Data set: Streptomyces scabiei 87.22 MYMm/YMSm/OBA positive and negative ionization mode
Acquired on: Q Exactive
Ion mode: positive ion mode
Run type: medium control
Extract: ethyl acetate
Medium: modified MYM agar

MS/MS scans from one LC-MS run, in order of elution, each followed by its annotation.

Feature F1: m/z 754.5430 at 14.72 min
major (above 25% of base peak):
95.0860 [C7H11+]; 107.0859 [C8H11+]; 109.1015 [C8H13+]; 111.0807 [C7H11O+]; 123.0806 [C8H11O+]; 123.1170 [C9H15+]; 125.0962 [C8H13O+]; 135.0805 [C9H11O+]; 139.0753 [C8H11O2+]; 153.0910 [C9H13O2+]; 185.1172 [C10H17O3+]; 263.1640 [C16H23O3+]
minor (below 25%):
81.0704 [C6H9+]; 93.0703 [C7H9+]
Result: C42H76NO10+; most likely C42H72O10 as [M+NH4]+. No structure assigned. Estimated probability 0.93.

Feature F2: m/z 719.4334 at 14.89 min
major (above 25% of base peak):
719.4312 [C38H64NaO11+ precursor]
minor (below 25%):
79.9332; 79.9382; 91.9188; 91.9242; 223.0940 [C10H16NaO4+]; 267.1206 [C12H20NaO5+]; 457.2927 [C26H42NaO5+]; 475.3023; 493.3154; 645.4290; 657.4241; 675.4432; 701.4226 [C38H62NaO10+ (loss of H2O)]
Result: C38H64NaO11+; most likely C38H64O11 as [M+Na]+. No structure assigned. Estimated probability 0.95.

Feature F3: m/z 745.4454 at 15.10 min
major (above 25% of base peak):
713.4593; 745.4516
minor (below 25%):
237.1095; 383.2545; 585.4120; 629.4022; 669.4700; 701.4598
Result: Not annotated.

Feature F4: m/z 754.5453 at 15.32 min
major (above 25% of base peak):
107.0859 [C8H11+]; 109.1015 [C8H13+]; 125.0963 [C8H13O+]; 127.1119 [C8H15O+]; 153.0910 [C9H13O2+]; 185.1173 [C10H17O3+]; 673.4671 [C40H65O8+ (loss of C2H11NO2)]
minor (below 25%):
123.0806 [C8H11O+]; 133.1012 [C10H13+]; 135.0804 [C9H11O+]; 167.1067 [C10H15O2+]; 431.3154 [C27H43O4+]; 445.3318 [C28H45O4+]; 655.4565 [C40H63O7+ (loss of C2H13NO3)]
Result: C42H76NO10+; most likely C42H72O10 as [M+NH4]+. No structure assigned. Estimated probability 0.96.

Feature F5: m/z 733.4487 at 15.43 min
major (above 25% of base peak):
733.4500 [C39H66NaO11+ precursor]
minor (below 25%):
91.9234; 117.9712; 237.1096 [C11H18NaO4+]; 281.1368 [C13H22NaO5+]; 434.1801 [C19H30O11+•]; 475.3041 [C26H44NaO6+]; 615.5162; 671.4686; 689.4604 [C38H66NaO9+ (loss of CO2)]; 715.4406 [C39H64NaO10+ (loss of H2O)]
Result: C39H66NaO11+; most likely C39H66O11 as [M+Na]+. No structure assigned. Estimated probability 0.96.
Structure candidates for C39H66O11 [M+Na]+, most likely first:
- O-Demethylabierixin, CC(=CC(C)C(=O)O)CCC(O)CC1CC(O)C(C)C2(O1)OC(C)(C1CCC(C)(C3OC(C4OC(O)(CO)C(C)CC4C)CC3C)O1)CC2C (0.19)
- CC1CC(C)C(O)(CO)OC1C1CC(C)C(C2(C)CCC(C3(C)CC(C)C4(OC(CC5CCC(C)C(C(C)C(=O)O)O5)CC(O)C4C)O3)O2)O1 (in silico) (0.14)
- not listed (0.67)

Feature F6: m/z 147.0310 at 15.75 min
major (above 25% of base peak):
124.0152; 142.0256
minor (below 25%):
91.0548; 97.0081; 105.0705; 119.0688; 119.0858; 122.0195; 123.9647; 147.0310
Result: Not annotated.

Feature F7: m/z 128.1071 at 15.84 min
major (above 25% of base peak):
86.0606 [C4H8NO+ (loss of C3H6)]; 128.1071 [C7H14NO+ precursor]
minor (below 25%):
70.0660; 71.0499; 82.0375; 82.0657 [C5H8N+ (loss of C2H6O)]; 84.0814; 85.0074; 86.0971; 86.9563; 87.0684; 100.0761 [C5H10NO+ (loss of C2H4)]; 110.0321; 110.0604
Result: The ion is C7H14NO+. Estimated probability 0.95.

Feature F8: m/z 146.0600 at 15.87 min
major (above 25% of base peak):
118.0654 [C8H8N+ (loss of CO)]; 146.0601 [C9H8NO+ precursor]
minor (below 25%):
81.0340; 86.0607; 86.0970; 91.0547 [C7H7+ (loss of C2HNO)]; 97.0079; 100.0478; 100.0759; 117.0575; 118.9676; 122.0194; 123.0231; 128.0709
Result: The ion is C9H8NO+. Estimated probability 1.00.

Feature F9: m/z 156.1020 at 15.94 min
major (above 25% of base peak):
72.0814 [C4H10N+ (loss of C4H4O2)]; 72.9378; 111.0807 [C7H11O+ (loss of CH3NO)]; 114.0553 [C5H8NO2+ (loss of C3H6)]; 156.1018 [C8H14NO2+ precursor]
minor (below 25%):
79.0548 [C6H7+ (loss of C2H7NO2)]; 81.0705 [C6H9+ (loss of C2H5NO2)]; 90.9481; 96.0447 [C5H6NO+ (loss of C3H8O)]; 110.0604 [C6H8NO+ (loss of C2H6O)]; 113.9638; 131.9743; 132.9756; 138.0547
Result: The ion is C8H14NO2+. Estimated probability 0.98.

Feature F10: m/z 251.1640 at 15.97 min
major (above 25% of base peak):
95.0859 [C7H11+]; 251.1637 [C15H23O3+ precursor]
minor (below 25%):
81.0705 [C6H9+]; 93.0703 [C7H9+]; 105.0702 [C8H9+]; 107.0858 [C8H11+]; 109.1017 [C8H13+]; 121.1012 [C9H13+]; 187.1485 [C14H19+ (loss of CH2O2 + H2O)]; 203.9382; 204.9387; 209.9441; 227.9560; 233.1534 [C15H21O2+ (loss of H2O)]
Result: C15H23O3+; most likely C15H22O3 as [M+H]+. No structure assigned. Estimated probability 0.95.
